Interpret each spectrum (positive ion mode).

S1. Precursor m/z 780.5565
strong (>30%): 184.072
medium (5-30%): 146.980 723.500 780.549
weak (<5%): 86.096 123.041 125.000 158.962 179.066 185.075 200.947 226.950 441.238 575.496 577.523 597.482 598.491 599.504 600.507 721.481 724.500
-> Likely formula C44H78NO8P ([M+H]+, ion C44H79NO8P+). RT 458 s.

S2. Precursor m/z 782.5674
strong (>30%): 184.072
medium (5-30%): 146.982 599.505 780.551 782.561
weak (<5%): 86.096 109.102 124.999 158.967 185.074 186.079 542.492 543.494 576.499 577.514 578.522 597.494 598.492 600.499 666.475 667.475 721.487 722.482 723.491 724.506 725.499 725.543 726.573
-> Tentative: PC 34:1 (C42H82NO8P, [M+Na]+). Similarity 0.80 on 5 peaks. RT 464 s.

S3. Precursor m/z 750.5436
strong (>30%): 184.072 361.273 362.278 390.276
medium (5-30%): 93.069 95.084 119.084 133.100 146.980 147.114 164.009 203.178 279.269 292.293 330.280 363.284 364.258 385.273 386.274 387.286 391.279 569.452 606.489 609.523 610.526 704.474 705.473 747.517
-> Ion formula C43H77NO7P+; adduct and structure open. RT 503 s.

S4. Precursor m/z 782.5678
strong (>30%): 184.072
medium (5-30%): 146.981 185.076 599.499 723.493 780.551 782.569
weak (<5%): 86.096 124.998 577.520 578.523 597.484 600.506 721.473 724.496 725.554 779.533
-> PC 34:1, C42H82NO8P, [M+Na]+ (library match). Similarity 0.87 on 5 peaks. RT 512 s.

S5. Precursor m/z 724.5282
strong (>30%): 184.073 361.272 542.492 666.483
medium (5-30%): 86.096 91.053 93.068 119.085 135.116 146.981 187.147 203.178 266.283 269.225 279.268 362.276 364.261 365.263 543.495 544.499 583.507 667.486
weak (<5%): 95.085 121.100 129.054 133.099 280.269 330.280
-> Ion formula C41H75NO7P+; adduct and structure open. RT 513 s.

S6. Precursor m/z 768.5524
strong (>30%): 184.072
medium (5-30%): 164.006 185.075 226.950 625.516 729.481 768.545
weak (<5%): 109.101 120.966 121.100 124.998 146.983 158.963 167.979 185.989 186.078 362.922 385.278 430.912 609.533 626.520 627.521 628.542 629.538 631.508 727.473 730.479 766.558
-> Ion formula C43H79NO8P+; adduct and structure open. RT 522 s.

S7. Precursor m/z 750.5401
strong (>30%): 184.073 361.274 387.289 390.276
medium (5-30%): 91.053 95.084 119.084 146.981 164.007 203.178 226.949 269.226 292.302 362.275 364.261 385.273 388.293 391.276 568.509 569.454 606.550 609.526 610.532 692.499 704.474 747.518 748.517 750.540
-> Ion formula C43H77NO7P+; adduct and structure open. Class: Glycerophospholipids. RT 534 s.

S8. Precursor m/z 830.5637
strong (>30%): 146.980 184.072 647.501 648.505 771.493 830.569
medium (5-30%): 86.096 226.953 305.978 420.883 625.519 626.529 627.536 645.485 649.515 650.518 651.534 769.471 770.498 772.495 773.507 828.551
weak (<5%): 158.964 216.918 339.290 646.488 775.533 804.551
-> [M+Na]+ of PC 38:5, C46H82NO8P. RT 571 s.

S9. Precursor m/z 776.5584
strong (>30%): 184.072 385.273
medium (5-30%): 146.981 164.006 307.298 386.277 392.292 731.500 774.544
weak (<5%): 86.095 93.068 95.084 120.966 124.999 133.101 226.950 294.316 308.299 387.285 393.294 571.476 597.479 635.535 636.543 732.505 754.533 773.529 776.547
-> Ion formula C45H79NO7P+; adduct and structure open. RT 577 s.

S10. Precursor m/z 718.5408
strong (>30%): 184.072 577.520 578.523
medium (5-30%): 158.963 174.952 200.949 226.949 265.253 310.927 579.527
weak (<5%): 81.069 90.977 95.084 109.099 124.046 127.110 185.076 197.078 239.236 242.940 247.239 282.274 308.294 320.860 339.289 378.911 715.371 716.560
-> Ion formula C39H77NO8P+; adduct and structure open. Class: Glycerophospholipids. RT 583 s.

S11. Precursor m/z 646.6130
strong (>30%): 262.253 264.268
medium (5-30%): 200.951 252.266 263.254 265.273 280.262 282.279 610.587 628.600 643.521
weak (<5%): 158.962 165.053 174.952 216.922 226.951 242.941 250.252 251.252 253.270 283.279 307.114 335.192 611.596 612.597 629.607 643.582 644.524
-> Fragments are those of a ceramide. Mass fits Cer 42:3;O2, C42H79NO3, as [M+H]+. Only the total of carbons and double bonds is known. RT 599 s.

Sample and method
Acquired on: maXis
Sample: method: C18 reverse phase, ESI positive, maXis II; run type: blank
Dataset: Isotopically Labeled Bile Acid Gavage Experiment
